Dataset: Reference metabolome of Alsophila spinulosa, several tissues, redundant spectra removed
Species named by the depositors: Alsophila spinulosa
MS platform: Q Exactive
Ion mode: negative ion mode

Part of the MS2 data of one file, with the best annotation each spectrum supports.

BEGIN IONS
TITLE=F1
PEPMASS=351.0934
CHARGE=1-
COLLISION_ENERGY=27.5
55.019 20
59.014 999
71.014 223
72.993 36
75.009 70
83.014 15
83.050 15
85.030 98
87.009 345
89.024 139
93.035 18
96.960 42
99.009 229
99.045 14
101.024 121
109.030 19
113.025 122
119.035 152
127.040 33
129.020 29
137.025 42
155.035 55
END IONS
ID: C13H19O11-; most likely C13H20O11 as [M-H]-. No structure assigned.
Peak assignments: 155.035 C7H7O4- | 137.025 C7H5O3- | 119.035 C4H7O4- | 113.025 C5H5O3- | 101.024 C4H5O3- | 99.009 C4H3O3- | 89.024 C3H5O3- | 87.009 C3H3O3- | 85.030 C4H5O2- | 75.009 C2H3O3- | 71.014 C3H3O2- | 59.014 C2H3O2-

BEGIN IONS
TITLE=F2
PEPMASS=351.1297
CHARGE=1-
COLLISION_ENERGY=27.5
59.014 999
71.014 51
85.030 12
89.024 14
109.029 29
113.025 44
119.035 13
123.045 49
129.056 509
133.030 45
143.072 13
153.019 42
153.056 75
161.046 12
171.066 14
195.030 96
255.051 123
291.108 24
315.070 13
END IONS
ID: The ion is C14H23O10-.
Peak assignments: 255.051 C11H11O7- loss of C3H12O3 | 153.056 C8H9O3- | 153.019 C7H5O4- | 133.030 C8H5O2- | 129.056 C6H9O3- | 123.045 C7H7O2- | 113.025 C5H5O3- | 71.014 C3H3O2- | 59.014 C2H3O2-

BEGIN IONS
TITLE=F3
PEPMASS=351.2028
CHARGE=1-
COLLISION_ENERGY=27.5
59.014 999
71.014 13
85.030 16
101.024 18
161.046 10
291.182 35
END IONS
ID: The ion is C16H31O8-.
Peak assignments: 59.014 C2H3O2-

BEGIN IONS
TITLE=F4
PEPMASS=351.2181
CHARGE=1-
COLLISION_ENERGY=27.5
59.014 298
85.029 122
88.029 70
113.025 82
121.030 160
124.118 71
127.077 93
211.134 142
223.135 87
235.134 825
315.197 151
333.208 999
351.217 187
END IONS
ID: C20H31O5-; most likely C20H32O5 as [M-H]-. No structure assigned.
Peak assignments: 351.217 C20H31O5- precursor | 333.208 C20H29O4- loss of H2O | 315.197 C20H27O3- loss of 2 H2O | 235.134 C14H19O3- | 211.134 C12H19O3- | 127.077 C7H11O2- | 121.030 C7H5O2- | 113.025 C5H5O3- | 85.029 C4H5O2- | 59.014 C2H3O2-
Candidates for C20H32O5 [M-H]-, with the chance of each: 15-keto Prostaglandin E1, CCCCCC(=O)C=CC1C(O)CC(=O)C1CCCCCCC(=O)O 0.05 | 20-hydroxy prostaglandin A1, O=C(O)CCCCCCC1C(=O)C=CC1C=CC(O)CCCCCO 0.05 | not listed 0.90

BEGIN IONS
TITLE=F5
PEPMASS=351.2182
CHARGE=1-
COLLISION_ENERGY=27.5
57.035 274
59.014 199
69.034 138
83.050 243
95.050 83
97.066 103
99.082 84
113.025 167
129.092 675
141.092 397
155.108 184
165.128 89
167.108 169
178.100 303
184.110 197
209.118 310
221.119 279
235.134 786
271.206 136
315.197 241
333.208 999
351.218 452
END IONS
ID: C20H31O5-; most likely C20H32O5 as [M-H]-. No structure assigned.
Peak assignments: 351.218 C20H31O5- precursor | 333.208 C20H29O4- loss of H2O | 315.197 C20H27O3- loss of 2 H2O | 271.206 C19H27O- loss of CH4O4 | 235.134 C14H19O3- | 221.119 C13H17O3- | 209.118 C12H17O3- | 178.100 C11H14O2-• | 167.108 C10H15O2- | 165.128 C11H17O- | 155.108 C9H15O2- | 141.092 C8H13O2- | 129.092 C7H13O2- | 113.025 C5H5O3- | 99.082 C6H11O- | 97.066 C6H9O- | 95.050 C6H7O- | 83.050 C5H7O- | 69.034 C4H5O- | 59.014 C2H3O2- | 57.035 C3H5O-

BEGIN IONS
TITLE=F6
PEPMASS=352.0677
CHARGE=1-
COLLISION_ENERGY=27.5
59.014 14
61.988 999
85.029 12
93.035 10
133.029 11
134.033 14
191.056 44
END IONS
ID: The ion is best explained as C15H14NO9-.

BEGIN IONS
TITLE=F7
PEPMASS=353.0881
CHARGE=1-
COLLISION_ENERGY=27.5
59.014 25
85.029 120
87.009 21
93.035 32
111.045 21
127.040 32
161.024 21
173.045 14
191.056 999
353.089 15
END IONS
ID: [M-H]-, C16H18O9, O=C(C=Cc1ccc(O)c(O)c1)OC1CC(O)(C(=O)O)CC(O)C1O, Chlorogenic Acid [level 2] The isomer 1-Caffeoylquinic acid (O=C(C=Cc1ccc(O)c(O)c1)OC1(C(=O)O)CC(O)C(O)C(O)C1) fits about as well.
Peak assignments: 353.089 C16H17O9- precursor | 191.056 C7H11O6- | 161.024 C9H5O3- | 127.040 C6H7O3- | 111.045 C6H7O2- | 93.035 C6H5O- | 87.009 C3H3O3- | 85.029 C4H5O2-

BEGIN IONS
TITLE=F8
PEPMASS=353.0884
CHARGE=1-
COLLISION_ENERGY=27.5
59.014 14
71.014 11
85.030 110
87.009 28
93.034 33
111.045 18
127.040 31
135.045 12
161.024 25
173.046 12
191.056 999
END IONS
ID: [M-H]- of Chlorogenic Acid (C16H18O9); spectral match. O=C(C=Cc1ccc(O)c(O)c1)OC1CC(O)(C(=O)O)CC(O)C1O Could also be 1-Caffeoylquinic acid (O=C(C=Cc1ccc(O)c(O)c1)OC1(C(=O)O)CC(O)C(O)C(O)C1).
Peak assignments: 191.056 C7H11O6- | 161.024 C9H5O3- | 135.045 C8H7O2- | 127.040 C6H7O3- | 111.045 C6H7O2- | 93.034 C6H5O- | 87.009 C3H3O3- | 85.030 C4H5O2-

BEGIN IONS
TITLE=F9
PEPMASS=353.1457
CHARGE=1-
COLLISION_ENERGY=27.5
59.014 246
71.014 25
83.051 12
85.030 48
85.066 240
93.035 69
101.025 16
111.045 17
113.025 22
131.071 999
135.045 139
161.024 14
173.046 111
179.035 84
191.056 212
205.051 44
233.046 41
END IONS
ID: Tentative composition C14H25O10-.
Peak assignments: 205.051 C11H9O4- | 191.056 C7H11O6- | 179.035 C9H7O4- | 173.046 C7H9O5- | 135.045 C8H7O2- | 131.071 C6H11O3- | 93.035 C6H5O- | 85.066 C5H9O- | 85.030 C4H5O2- | 59.014 C2H3O2-

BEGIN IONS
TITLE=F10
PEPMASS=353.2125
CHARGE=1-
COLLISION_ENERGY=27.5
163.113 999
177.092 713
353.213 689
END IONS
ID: C23H29O3-; most likely C23H30O3 as [M-H]-. No structure assigned.
Peak assignments: 353.213 C23H29O3- precursor | 177.092 C11H13O2- | 163.113 C11H15O-
Candidates for C23H30O3 [M-H]-, with the chance of each: Cc1cc(Cc2cc(C)cc(C(C)(C)C=O)c2O)c(O)c(C(C)(C)C)c1 (in silico) 0.10 | Cc1cc(C(C)(C)C)cc(Cc2cc(C(C)(C)C)cc(C=O)c2O)c1O 0.09 | Cc1cc(Cc2cc(C=O)cc(C(C)(C)C)c2O)c(O)c(C(C)(C)C)c1 (in silico) 0.04 | bis(3-tert-butyl-2-hydroxy-5-methylphenyl)methanone, Cc1cc(C(=O)c2cc(C)cc(C(C)(C)C)c2O)c(O)c(C(C)(C)C)c1 0.03 | not listed 0.74

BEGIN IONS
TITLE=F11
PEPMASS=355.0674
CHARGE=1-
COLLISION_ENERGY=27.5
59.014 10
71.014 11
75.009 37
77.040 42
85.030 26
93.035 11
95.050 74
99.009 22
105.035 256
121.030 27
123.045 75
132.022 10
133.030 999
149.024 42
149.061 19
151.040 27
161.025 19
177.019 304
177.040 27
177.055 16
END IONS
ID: C15H15O10-; most likely C15H16O10 as [M-H]-. No structure assigned.
Peak assignments: 177.019 C9H5O4- | 149.024 C8H5O3- | 133.030 C8H5O2- | 123.045 C7H7O2- | 105.035 C7H5O- | 95.050 C6H7O- | 77.040 C6H5-

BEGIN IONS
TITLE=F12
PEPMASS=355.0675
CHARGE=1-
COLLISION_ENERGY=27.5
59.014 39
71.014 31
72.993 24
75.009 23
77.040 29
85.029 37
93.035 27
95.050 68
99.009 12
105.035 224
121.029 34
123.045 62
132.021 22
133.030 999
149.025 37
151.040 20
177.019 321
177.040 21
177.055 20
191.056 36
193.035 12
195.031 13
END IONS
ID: C15H15O10-; most likely C15H16O10 as [M-H]-. No structure assigned.
Peak assignments: 177.019 C9H5O4- | 133.030 C8H5O2- | 123.045 C7H7O2- | 105.035 C7H5O- | 95.050 C6H7O-

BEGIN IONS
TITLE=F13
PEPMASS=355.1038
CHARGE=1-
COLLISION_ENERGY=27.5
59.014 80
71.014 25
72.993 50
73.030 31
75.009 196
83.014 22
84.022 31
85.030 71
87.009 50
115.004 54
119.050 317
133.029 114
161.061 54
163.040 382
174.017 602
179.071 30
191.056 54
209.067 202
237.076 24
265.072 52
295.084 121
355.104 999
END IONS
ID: The ion is C16H19O9-.
Peak assignments: 355.104 C16H19O9- precursor | 295.084 C14H15O7- loss of C2H4O2 | 265.072 C13H13O6- loss of C3H6O3 | 209.067 C7H13O7- | 191.056 C7H11O6- | 179.071 C10H11O3- | 174.017 C6H6O6-• | 163.040 C9H7O3- | 161.061 C10H9O2- | 133.029 C8H5O2- | 119.050 C8H7O- | 115.004 C4H3O4- | 87.009 C3H3O3- | 85.030 C4H5O2- | 75.009 C2H3O3- | 73.030 C3H5O2- | 72.993 C2HO3- | 71.014 C3H3O2- | 59.014 C2H3O2-

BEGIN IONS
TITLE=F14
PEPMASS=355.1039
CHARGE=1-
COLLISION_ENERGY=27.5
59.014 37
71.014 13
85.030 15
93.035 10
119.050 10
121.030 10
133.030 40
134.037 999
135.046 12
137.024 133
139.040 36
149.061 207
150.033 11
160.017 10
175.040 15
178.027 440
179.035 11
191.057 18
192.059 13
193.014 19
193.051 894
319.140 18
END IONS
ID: Feruloyl Hexoside, COc1cc(C=CC(=O)OC2OC(CO)C(O)C(O)C2O)ccc1O or a close isomer (C16H20O9, [M-H]-). Likely class: Cinnamic acids and derivatives.
Peak assignments: 193.051 C10H9O4- | 178.027 C9H6O4-• | 149.061 C9H9O2- | 137.024 C7H5O3- | 134.037 C8H6O2-• | 133.030 C8H5O2-
Candidates for C16H20O9 [M-H]-, with the chance of each: Feruloyl Hexoside, COc1cc(C=CC(=O)OC2OC(CO)C(O)C(O)C2O)ccc1O 0.41 | not listed 0.59

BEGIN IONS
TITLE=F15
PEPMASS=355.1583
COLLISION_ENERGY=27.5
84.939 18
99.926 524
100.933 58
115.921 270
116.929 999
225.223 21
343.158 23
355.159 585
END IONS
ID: No annotation.

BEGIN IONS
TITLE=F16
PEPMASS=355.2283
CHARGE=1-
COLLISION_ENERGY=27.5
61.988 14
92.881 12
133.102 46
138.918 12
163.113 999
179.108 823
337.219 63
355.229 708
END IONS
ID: C23H31O3-; most likely C23H32O3 as [M-H]-. No structure assigned.
Peak assignments: 355.229 C23H31O3- precursor | 179.108 C11H15O2- | 163.113 C11H15O- | 133.102 C10H13-
Candidates for C23H32O3 [M-H]-, with the chance of each: Cc1cc(Cc2cc(C)cc(C(C)(C)CO)c2O)c(O)c(C(C)(C)C)c1 (in silico) 0.07 | Cc1cc(Cc2cc(CO)cc(C(C)(C)C)c2O)c(O)c(C(C)(C)C)c1 (in silico) 0.06 | not listed 0.87

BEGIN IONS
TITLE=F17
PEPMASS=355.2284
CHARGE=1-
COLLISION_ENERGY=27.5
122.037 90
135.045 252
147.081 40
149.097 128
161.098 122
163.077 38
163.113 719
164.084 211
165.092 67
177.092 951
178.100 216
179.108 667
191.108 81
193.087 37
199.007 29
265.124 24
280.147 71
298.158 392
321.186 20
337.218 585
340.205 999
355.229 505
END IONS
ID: C23H31O3-; most likely C23H32O3 as [M-H]-. No structure assigned.
Peak assignments: 355.229 C23H31O3- precursor | 340.205 C22H28O3-• | 337.218 C23H29O2- loss of H2O | 298.158 C19H22O3-• | 191.108 C12H15O2- | 179.108 C11H15O2- | 178.100 C11H14O2-• | 177.092 C11H13O2- | 165.092 C10H13O2- | 164.084 C10H12O2-• | 163.113 C11H15O- | 161.098 C11H13O- | 149.097 C10H13O- | 147.081 C10H11O- | 135.045 C8H7O2-

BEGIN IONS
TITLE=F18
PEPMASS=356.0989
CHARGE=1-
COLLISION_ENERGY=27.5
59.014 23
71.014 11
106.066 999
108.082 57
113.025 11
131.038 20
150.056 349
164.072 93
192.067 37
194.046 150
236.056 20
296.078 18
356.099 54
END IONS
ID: C15H18NO9-; most likely C15H19NO9 as [M-H]-. No structure assigned. Likely class: Pyridines and derivatives.
Peak assignments: 356.099 C15H18NO9- precursor | 194.046 C9H8NO4- | 164.072 C9H10NO2- | 150.056 C8H8NO2- | 108.082 C7H10N- | 106.066 C7H8N-

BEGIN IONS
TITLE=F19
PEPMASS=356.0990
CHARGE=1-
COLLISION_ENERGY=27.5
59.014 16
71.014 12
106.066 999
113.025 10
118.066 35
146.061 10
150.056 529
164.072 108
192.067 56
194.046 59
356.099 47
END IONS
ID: C15H18NO9-; most likely C15H19NO9 as [M-H]-. No structure assigned. Likely class: Pyridines and derivatives.
Peak assignments: 356.099 C15H18NO9- precursor | 194.046 C9H8NO4- | 192.067 C10H10NO3- | 164.072 C9H10NO2- | 150.056 C8H8NO2- | 106.066 C7H8N-

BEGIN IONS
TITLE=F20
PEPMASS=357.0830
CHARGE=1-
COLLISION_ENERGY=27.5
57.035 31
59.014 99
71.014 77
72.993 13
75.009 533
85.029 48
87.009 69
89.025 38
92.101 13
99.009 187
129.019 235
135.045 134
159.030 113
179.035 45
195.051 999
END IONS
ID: C15H17O10-; most likely C15H18O10 as [M-H]-. No structure assigned.
Peak assignments: 195.051 C6H11O7- | 179.035 C9H7O4- | 159.030 C6H7O5- | 135.045 C8H7O2- | 129.019 C5H5O4- | 99.009 C4H3O3- | 87.009 C3H3O3- | 85.029 C4H5O2- | 75.009 C2H3O3- | 71.014 C3H3O2- | 59.014 C2H3O2-
Candidates for C15H18O10 [M-H]-, with the chance of each: O=C(C=Cc1ccc(O)c(O)c1)OC(C(=O)O)C(O)C(O)C(O)CO (in silico) 0.12 | O=C(C=Cc1ccc(O)c(O)c1)OCC(O)C(O)C(O)C(O)C(=O)O (in silico) 0.07 | O=C(C=Cc1ccc(O)c(O)c1)OC(=O)C(O)C(O)C(O)C(O)CO 0.04 | not listed 0.77

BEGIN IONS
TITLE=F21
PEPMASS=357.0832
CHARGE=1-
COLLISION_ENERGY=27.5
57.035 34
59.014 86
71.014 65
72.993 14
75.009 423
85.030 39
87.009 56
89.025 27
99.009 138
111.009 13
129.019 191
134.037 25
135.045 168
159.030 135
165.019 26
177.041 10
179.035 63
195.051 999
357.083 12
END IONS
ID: C15H17O10-; most likely C15H18O10 as [M-H]-. No structure assigned.
Peak assignments: 357.083 C15H17O10- precursor | 195.051 C6H11O7- | 179.035 C9H7O4- | 159.030 C6H7O5- | 135.045 C8H7O2- | 129.019 C5H5O4- | 99.009 C4H3O3- | 87.009 C3H3O3- | 75.009 C2H3O3- | 71.014 C3H3O2- | 59.014 C2H3O2-
Candidates for C15H18O10 [M-H]-, with the chance of each: O=C(C=Cc1ccc(O)c(O)c1)OC(C(=O)O)C(O)C(O)C(O)CO (in silico) 0.12 | O=C(C=Cc1ccc(O)c(O)c1)OCC(O)C(O)C(O)C(O)C(=O)O (in silico) 0.07 | O=C(C=Cc1ccc(O)c(O)c1)OC(=O)C(O)C(O)C(O)C(O)CO 0.04 | not listed 0.77

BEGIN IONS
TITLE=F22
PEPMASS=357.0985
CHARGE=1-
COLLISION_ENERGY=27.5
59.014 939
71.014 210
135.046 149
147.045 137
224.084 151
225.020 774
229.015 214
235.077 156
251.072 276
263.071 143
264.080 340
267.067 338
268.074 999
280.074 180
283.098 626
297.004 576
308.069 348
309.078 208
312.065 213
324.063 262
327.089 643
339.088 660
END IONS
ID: C19H17O7-; most likely C19H18O7 as [M-H]-. No structure assigned.
Peak assignments: 339.088 C19H15O6- loss of H2O | 327.089 C18H15O6- loss of CH2O | 312.065 C17H12O6-• | 308.069 C18H12O5-• | 283.098 C17H15O4- loss of C2H2O3 | 280.074 C17H12O4-• | 268.074 C16H12O4-• | 267.067 C16H11O4- loss of C3H6O3 | 264.080 C17H12O3-• | 263.071 C17H11O3- loss of C2H6O4 | 251.072 C16H11O3- | 235.077 C16H11O2- | 224.084 C15H12O2-• | 147.045 C9H7O2- | 135.046 C8H7O2- | 71.014 C3H3O2- | 59.014 C2H3O2-

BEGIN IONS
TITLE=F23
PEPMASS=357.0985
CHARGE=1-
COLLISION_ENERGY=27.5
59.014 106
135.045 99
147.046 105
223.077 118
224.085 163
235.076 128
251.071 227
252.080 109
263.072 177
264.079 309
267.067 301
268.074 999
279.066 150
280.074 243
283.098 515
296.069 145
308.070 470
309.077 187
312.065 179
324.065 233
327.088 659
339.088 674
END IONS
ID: C19H17O7-; most likely C19H18O7 as [M-H]-. No structure assigned.
Peak assignments: 339.088 C19H15O6- loss of H2O | 327.088 C18H15O6- loss of CH2O | 324.065 C18H12O6-• | 312.065 C17H12O6-• | 309.077 C18H13O5- loss of CH4O2 | 308.070 C18H12O5-• | 296.069 C17H12O5-• | 283.098 C17H15O4- loss of C2H2O3 | 280.074 C17H12O4-• | 279.066 C17H11O4- loss of C2H6O3 | 268.074 C16H12O4-• | 267.067 C16H11O4- loss of C3H6O3 | 264.079 C17H12O3-• | 263.072 C17H11O3- loss of C2H6O4 | 252.080 C16H12O3-• | 251.071 C16H11O3- | 235.076 C16H11O2- | 224.085 C15H12O2-• | 223.077 C15H11O2- | 147.046 C9H7O2- | 135.045 C8H7O2- | 59.014 C2H3O2-

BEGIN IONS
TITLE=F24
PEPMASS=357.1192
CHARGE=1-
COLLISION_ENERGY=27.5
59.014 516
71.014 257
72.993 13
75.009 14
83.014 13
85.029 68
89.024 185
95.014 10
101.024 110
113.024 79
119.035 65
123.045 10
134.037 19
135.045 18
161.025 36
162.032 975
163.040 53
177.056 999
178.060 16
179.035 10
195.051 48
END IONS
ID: C16H21O9-; most likely C16H22O9 as [M-H]-. No structure assigned.
Peak assignments: 195.051 C6H11O7- | 177.056 C10H9O3- | 163.040 C9H7O3- | 162.032 C9H6O3-• | 119.035 C4H7O4- | 113.024 C5H5O3- | 101.024 C4H5O3- | 89.024 C3H5O3- | 85.029 C4H5O2- | 71.014 C3H3O2- | 59.014 C2H3O2-

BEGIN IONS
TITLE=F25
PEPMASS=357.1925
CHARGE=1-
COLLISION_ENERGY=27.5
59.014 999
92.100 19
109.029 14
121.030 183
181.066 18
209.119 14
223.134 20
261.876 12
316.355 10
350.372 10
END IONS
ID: The ion is C18H29O7-.
Peak assignments: 121.030 C7H5O2- | 59.014 C2H3O2-
